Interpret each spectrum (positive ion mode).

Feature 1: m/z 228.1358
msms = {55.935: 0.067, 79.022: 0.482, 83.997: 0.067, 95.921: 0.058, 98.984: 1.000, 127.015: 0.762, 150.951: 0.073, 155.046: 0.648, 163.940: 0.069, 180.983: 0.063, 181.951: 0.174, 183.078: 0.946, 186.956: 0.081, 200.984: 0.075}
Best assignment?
C8H23NO4P+; most likely C8H19O4P as [M+NH4]+. No structure assigned. Retention 1.9 min.
Annotated peaks: 183.078: C6H16O4P+ loss of C2H7N; 155.046: C4H12O4P+ loss of C4H11N; 127.015: C2H8O4P+; 98.984: H4O4P+

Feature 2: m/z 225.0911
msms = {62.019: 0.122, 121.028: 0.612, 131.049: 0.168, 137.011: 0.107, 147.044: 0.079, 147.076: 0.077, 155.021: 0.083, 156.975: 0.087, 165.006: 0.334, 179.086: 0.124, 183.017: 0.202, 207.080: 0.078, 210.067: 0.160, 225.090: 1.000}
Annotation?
C15H13O2+; most likely C15H12O2 as [M+H]+. No structure assigned. Retention 2.9 min.
Structure candidates for C15H12O2 [M+H]+, most likely first: Flavanone, O=C1CC(c2ccccc2)Oc2ccccc21, p=6%; 2'-Hydroxychalcone, O=C(C=Cc1ccccc1)c1ccccc1O, p=5%; other, p=89%
Annotated peaks: 225.090: C15H13O2+ (precursor); 207.080: C15H11O+ loss of H2O; 179.086: C14H11+ loss of CH2O2; 147.044: C9H7O2+ loss of C6H6; 131.049: C9H7O+ loss of C6H6O; 121.028: C7H5O2+

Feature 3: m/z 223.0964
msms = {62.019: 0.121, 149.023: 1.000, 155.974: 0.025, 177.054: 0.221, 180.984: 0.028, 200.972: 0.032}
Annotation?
C12H14O4, seen as [M+H]+; assigned to Diethyl phthalate, CCOC(=O)c1ccccc1C(=O)OCC. Retention 3.2 min.
Structure candidates for C12H14O4 [M+H]+, most likely first: Diethyl phthalate, CCOC(=O)c1ccccc1C(=O)OCC, p=90%; 3,3-diethoxy-2-benzofuran-1-one, CCOC1(OCC)OC(=O)c2ccccc21, p=5%; other, p=5%
Annotated peaks: 177.054: C10H9O3+ loss of C2H6O; 149.023: C8H5O3+ loss of C4H10O

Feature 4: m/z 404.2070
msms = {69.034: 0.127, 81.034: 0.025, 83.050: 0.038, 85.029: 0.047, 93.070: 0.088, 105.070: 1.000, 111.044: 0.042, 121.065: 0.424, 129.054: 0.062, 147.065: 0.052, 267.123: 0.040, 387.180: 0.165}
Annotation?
C22H30NO6+; most likely C22H26O6 as [M+NH4]+. No structure assigned. Retention 3.4 min.
Structure candidates for C22H26O6 [M+NH4]+, most likely first: Cc1ccc(C2OC3COC(c4ccc(C)cc4)OC3C(C(O)CO)O2)cc1, p=47%; Cc1ccc(C2OCC(C(O)C(O)C3COC(c4ccc(C)cc4)O3)O2)cc1, p=9%; Cc1ccccc1C1OC2COC(c3ccccc3C)OC2C(C(O)CO)O1, p=4%; Cc1ccc(C2OCC(C3OC(c4ccc(C)cc4)OC3C(O)CO)O2)cc1, p=3%; other, p=37%
Annotated peaks: 387.180: C22H27O6+ loss of NH3; 147.065: C6H11O4+; 129.054: C6H9O3+; 121.065: C8H9O+; 111.044: C6H7O2+; 105.070: C8H9+; 93.070: C7H9+; 85.029: C4H5O2+; 69.034: C4H5O+

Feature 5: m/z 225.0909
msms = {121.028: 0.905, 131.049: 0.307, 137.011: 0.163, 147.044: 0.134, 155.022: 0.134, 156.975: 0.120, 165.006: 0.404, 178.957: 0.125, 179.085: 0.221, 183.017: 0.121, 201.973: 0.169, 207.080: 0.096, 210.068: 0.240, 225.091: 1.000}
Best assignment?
C15H13O2+; most likely C15H12O2 as [M+H]+. No structure assigned. Retention 3.7 min.
Structure candidates for C15H12O2 [M+H]+, most likely first: Flavanone, O=C1CC(c2ccccc2)Oc2ccccc21, p=9%; 2'-Hydroxychalcone, O=C(C=Cc1ccccc1)c1ccccc1O, p=5%; other, p=86%
Annotated peaks: 225.091: C15H13O2+ (precursor); 207.080: C15H11O+ loss of H2O; 179.085: C14H11+ loss of CH2O2; 147.044: C9H7O2+ loss of C6H6; 131.049: C9H7O+ loss of C6H6O; 121.028: C7H5O2+

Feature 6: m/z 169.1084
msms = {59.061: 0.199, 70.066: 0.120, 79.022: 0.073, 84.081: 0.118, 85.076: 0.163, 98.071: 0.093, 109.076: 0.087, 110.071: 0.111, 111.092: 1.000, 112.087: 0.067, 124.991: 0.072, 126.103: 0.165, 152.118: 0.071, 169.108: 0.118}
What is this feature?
Composition C7H13N4O+; not identified further. Retention 6.2 min.
Annotated peaks: 169.108: C7H13N4O+ (precursor); 126.103: C6H12N3+ loss of HNCO; 112.087: C5H10N3+ loss of C2H3NO; 111.092: C6H11N2+ loss of CH2N2O; 110.071: C5H8N3+ loss of C2H5NO; 109.076: C6H9N2+ loss of CH4N2O; 98.071: C4H8N3+ loss of C3H5NO; 85.076: C4H9N2+ loss of C3H4N2O; 84.081: C5H10N+ loss of C2H3N3O; 70.066: C4H8N+ loss of C3H5N3O; 59.061: C2H7N2+

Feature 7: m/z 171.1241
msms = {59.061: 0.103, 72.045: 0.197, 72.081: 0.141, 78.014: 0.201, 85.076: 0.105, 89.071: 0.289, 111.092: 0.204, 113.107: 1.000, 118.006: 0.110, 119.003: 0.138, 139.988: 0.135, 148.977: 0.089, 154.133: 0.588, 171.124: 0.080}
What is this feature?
C7H15N4O+; most likely C7H14N4O as [M+H]+. No structure assigned. Retention 6.3 min.
Annotated peaks: 171.124: C7H15N4O+ (precursor); 113.107: C6H13N2+ loss of CH2N2O; 111.092: C6H11N2+ loss of CH4N2O; 89.071: C3H9N2O+ loss of C4H6N2; 85.076: C4H9N2+ loss of C3H6N2O; 72.081: C4H10N+ loss of C3H5N3O; 72.045: C3H6NO+ loss of C4H9N3; 59.061: C2H7N2+

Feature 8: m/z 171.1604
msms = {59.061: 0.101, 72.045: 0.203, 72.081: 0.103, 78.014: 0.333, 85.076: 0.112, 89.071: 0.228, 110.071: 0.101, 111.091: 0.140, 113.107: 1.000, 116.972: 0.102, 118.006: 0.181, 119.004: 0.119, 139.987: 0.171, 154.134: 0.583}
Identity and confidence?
C8H19N4+; most likely C8H18N4 as [M+H]+. No structure assigned. Retention 6.3 min.
Annotated peaks: 154.134: C8H16N3+ loss of NH3; 113.107: C6H13N2+ loss of C2H6N2; 111.091: C6H11N2+ loss of C2H8N2; 85.076: C4H9N2+ loss of C4H10N2; 72.081: C4H10N+ loss of C4H9N3; 59.061: C2H7N2+

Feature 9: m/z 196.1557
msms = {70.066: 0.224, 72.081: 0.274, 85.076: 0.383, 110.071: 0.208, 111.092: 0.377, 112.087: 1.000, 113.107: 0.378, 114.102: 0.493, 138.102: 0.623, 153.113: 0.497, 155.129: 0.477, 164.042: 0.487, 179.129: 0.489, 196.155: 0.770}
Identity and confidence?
Composition C9H18N5+; not identified further. Retention 6.6 min.
Annotated peaks: 196.155: C9H18N5+ (precursor); 179.129: C9H15N4+ loss of NH3; 155.129: C7H15N4+ loss of C2H3N; 153.113: C7H13N4+ loss of C2H5N; 138.102: C7H12N3+ loss of C2H6N2; 114.102: C5H12N3+ loss of C4H6N2; 113.107: C6H13N2+ loss of C3H5N3; 112.087: C5H10N3+ loss of C4H8N2; 111.092: C6H11N2+ loss of C3H7N3; 110.071: C5H8N3+ loss of C4H10N2; 85.076: C4H9N2+; 72.081: C4H10N+; 70.066: C4H8N+

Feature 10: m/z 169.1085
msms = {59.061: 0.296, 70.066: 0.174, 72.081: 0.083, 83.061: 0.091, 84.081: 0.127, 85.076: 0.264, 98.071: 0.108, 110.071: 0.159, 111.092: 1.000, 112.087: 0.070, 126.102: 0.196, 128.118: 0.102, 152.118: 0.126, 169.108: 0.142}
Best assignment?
Composition C7H13N4O+; not identified further. Retention 6.8 min.
Annotated peaks: 169.108: C7H13N4O+ (precursor); 126.102: C6H12N3+ loss of HNCO; 112.087: C5H10N3+ loss of C2H3NO; 111.092: C6H11N2+ loss of CH2N2O; 110.071: C5H8N3+ loss of C2H5NO; 98.071: C4H8N3+ loss of C3H5NO; 85.076: C4H9N2+ loss of C3H4N2O; 84.081: C5H10N+ loss of C2H3N3O; 83.061: C4H7N2+ loss of C3H6N2O; 72.081: C4H10N+ loss of C3H3N3O; 70.066: C4H8N+ loss of C3H5N3O; 59.061: C2H7N2+

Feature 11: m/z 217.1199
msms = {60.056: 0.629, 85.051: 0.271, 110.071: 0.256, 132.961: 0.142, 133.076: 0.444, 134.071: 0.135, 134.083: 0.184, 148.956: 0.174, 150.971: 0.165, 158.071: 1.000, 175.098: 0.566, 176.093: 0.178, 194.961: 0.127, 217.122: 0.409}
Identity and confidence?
C10H13N6+; most likely C10H12N6 as [M+H]+. No structure assigned. Retention 6.8 min.
Structure candidates for C10H12N6 [M+H]+, most likely first: 2-N-(4-methylphenyl)-1,3,5-triazine-2,4,6-triamine, Cc1ccc(Nc2nc(N)nc(N)n2)cc1, p=10%; 2-N-(3-methylphenyl)-1,3,5-triazine-2,4,6-triamine, Cc1cccc(Nc2nc(N)nc(N)n2)c1, p=4%; other, p=86%
Annotated peaks: 176.093: C8H10N5+ loss of C2H3N; 175.098: C9H11N4+ loss of CH2N2; 158.071: C9H8N3+ loss of CH5N3; 134.071: C7H8N3+ loss of C3H5N3; 133.076: C8H9N2+ loss of C2H4N4; 110.071: C5H8N3+

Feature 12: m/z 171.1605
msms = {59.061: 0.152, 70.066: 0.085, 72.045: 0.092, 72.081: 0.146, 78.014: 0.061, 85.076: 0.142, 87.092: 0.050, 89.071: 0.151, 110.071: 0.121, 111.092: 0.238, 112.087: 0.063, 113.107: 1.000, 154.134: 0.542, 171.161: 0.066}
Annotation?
C8H19N4+; most likely C8H18N4 as [M+H]+. No structure assigned. Retention 6.8 min.
Annotated peaks: 171.161: C8H19N4+ (precursor); 154.134: C8H16N3+ loss of NH3; 113.107: C6H13N2+ loss of C2H6N2; 112.087: C5H10N3+ loss of C3H9N; 111.092: C6H11N2+ loss of C2H8N2; 87.092: C4H11N2+ loss of C4H8N2; 85.076: C4H9N2+ loss of C4H10N2; 72.081: C4H10N+ loss of C4H9N3; 70.066: C4H8N+; 59.061: C2H7N2+

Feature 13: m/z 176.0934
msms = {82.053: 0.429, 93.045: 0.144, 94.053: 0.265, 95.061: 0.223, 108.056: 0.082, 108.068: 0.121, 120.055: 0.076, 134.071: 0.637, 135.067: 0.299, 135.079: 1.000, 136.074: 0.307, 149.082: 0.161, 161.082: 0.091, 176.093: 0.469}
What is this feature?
Composition C8H10N5+; not identified further. Retention 7.0 min.
Annotated peaks: 176.093: C8H10N5+ (precursor); 149.082: C7H9N4+ loss of HCN; 135.067: C6H7N4+ loss of C2H3N; 134.071: C7H8N3+ loss of CH2N2; 120.055: C6H6N3+ loss of C2H4N2; 108.056: C5H6N3+ loss of C3H4N2; 95.061: C5H7N2+ loss of C3H3N3; 93.045: C5H5N2+ loss of C3H5N3

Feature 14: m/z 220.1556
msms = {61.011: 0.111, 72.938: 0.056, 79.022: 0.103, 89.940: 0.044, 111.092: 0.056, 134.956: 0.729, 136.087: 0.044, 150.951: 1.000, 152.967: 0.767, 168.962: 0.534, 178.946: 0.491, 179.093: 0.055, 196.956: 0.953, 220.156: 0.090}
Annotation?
Not annotated. Retention 7.0 min.

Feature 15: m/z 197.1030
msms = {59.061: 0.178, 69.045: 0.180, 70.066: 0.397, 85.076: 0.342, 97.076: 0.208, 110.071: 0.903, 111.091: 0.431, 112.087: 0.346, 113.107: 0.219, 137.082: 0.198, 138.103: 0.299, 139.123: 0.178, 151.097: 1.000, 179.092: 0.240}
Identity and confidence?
Composition C8H13N4O2+; not identified further. Retention 7.0 min.
Annotated peaks: 179.092: C8H11N4O+ loss of H2O; 151.097: C7H11N4+ loss of CH2O2; 138.103: C7H12N3+ loss of CHNO2; 137.082: C6H9N4+ loss of C2H4O2; 113.107: C6H13N2+ loss of C2N2O2; 112.087: C5H10N3+ loss of C3H3NO2; 111.091: C6H11N2+ loss of C2H2N2O2; 110.071: C5H8N3+ loss of C3H5NO2; 97.076: C5H9N2+; 85.076: C4H9N2+; 70.066: C4H8N+; 69.045: C3H5N2+; 59.061: C2H7N2+

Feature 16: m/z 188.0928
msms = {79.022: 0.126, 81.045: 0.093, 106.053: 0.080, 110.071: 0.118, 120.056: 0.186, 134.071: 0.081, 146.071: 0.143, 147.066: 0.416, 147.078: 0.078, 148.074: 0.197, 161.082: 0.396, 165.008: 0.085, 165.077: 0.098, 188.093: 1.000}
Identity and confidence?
Composition C9H10N5+; not identified further. Retention 7.0 min.
Annotated peaks: 188.093: C9H10N5+ (precursor); 161.082: C8H9N4+ loss of HCN; 147.066: C7H7N4+ loss of C2H3N; 146.071: C8H8N3+ loss of CH2N2; 134.071: C7H8N3+ loss of C2H2N2; 120.056: C6H6N3+ loss of C3H4N2; 110.071: C5H8N3+ loss of C4H2N2; 81.045: C4H5N2+

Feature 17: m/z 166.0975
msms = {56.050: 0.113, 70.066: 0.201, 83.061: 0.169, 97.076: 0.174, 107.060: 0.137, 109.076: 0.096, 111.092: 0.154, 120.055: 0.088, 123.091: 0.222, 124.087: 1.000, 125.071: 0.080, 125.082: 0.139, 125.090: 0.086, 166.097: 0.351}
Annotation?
C8H12N3O+; most likely C8H11N3O as [M+H]+. No structure assigned. Retention 7.1 min.
Annotated peaks: 166.097: C8H12N3O+ (precursor); 125.071: C6H9N2O+ loss of C2H3N; 124.087: C6H10N3+ loss of C2H2O; 123.091: C7H11N2+ loss of HNCO; 120.055: C6H6N3+ loss of C2H6O; 111.092: C6H11N2+ loss of C2HNO; 109.076: C6H9N2+ loss of C2H3NO; 107.060: C6H7N2+ loss of C2H5NO; 97.076: C5H9N2+ loss of C3H3NO; 83.061: C4H7N2+ loss of C4H5NO; 70.066: C4H8N+ loss of C4H4N2O; 56.050: C3H6N+

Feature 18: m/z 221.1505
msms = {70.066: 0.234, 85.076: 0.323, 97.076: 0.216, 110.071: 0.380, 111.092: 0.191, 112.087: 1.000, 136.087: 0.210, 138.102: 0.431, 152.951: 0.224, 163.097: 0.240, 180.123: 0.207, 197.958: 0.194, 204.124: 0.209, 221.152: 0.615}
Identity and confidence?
C10H17N6+; most likely C10H16N6 as [M+H]+. No structure assigned. Retention 7.1 min.
Annotated peaks: 221.152: C10H17N6+ (precursor); 204.124: C10H14N5+ loss of NH3; 180.123: C8H14N5+ loss of C2H3N; 163.097: C8H11N4+ loss of C2H6N2; 138.102: C7H12N3+ loss of C3H5N3; 136.087: C7H10N3+ loss of C3H7N3; 112.087: C5H10N3+; 111.092: C6H11N2+; 110.071: C5H8N3+; 97.076: C5H9N2+; 85.076: C4H9N2+; 70.066: C4H8N+

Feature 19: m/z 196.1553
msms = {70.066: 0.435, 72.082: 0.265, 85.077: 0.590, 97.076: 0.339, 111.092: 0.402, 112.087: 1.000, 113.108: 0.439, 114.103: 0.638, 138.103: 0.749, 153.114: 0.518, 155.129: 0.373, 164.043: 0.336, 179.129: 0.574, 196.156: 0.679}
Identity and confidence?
Composition C9H18N5+; not identified further. Retention 7.1 min.
Annotated peaks: 196.156: C9H18N5+ (precursor); 179.129: C9H15N4+ loss of NH3; 155.129: C7H15N4+ loss of C2H3N; 153.114: C7H13N4+ loss of C2H5N; 138.103: C7H12N3+ loss of C2H6N2; 114.103: C5H12N3+ loss of C4H6N2; 113.108: C6H13N2+ loss of C3H5N3; 112.087: C5H10N3+ loss of C4H8N2; 111.092: C6H11N2+ loss of C3H7N3; 97.076: C5H9N2+ loss of C4H9N3; 85.077: C4H9N2+; 72.082: C4H10N+; 70.066: C4H8N+

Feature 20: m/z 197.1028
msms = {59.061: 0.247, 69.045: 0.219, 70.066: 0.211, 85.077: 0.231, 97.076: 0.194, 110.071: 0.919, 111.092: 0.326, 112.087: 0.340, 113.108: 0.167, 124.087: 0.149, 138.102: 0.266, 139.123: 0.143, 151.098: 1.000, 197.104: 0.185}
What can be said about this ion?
Composition C8H13N4O2+; not identified further. Retention 7.4 min.
Annotated peaks: 197.104: C8H13N4O2+ (precursor); 151.098: C7H11N4+ loss of CH2O2; 138.102: C7H12N3+ loss of CHNO2; 124.087: C6H10N3+ loss of C2H3NO2; 113.108: C6H13N2+ loss of C2N2O2; 112.087: C5H10N3+ loss of C3H3NO2; 111.092: C6H11N2+ loss of C2H2N2O2; 110.071: C5H8N3+ loss of C3H5NO2; 97.076: C5H9N2+; 85.077: C4H9N2+; 70.066: C4H8N+; 69.045: C3H5N2+; 59.061: C2H7N2+

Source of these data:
Mass spectrometer: LTQ Orbitrap
Preparation in this study: Purified compounds analysed on an LTQ Orbitrap in positive mode.
Method: LTQ Orbitrap, positive mode
Run type: standard
Material: purified plant natural compounds
Dataset: MSMS-Chooser-[PF077-STDS-01]
Tags: Natural Products, Plant isolated compounds
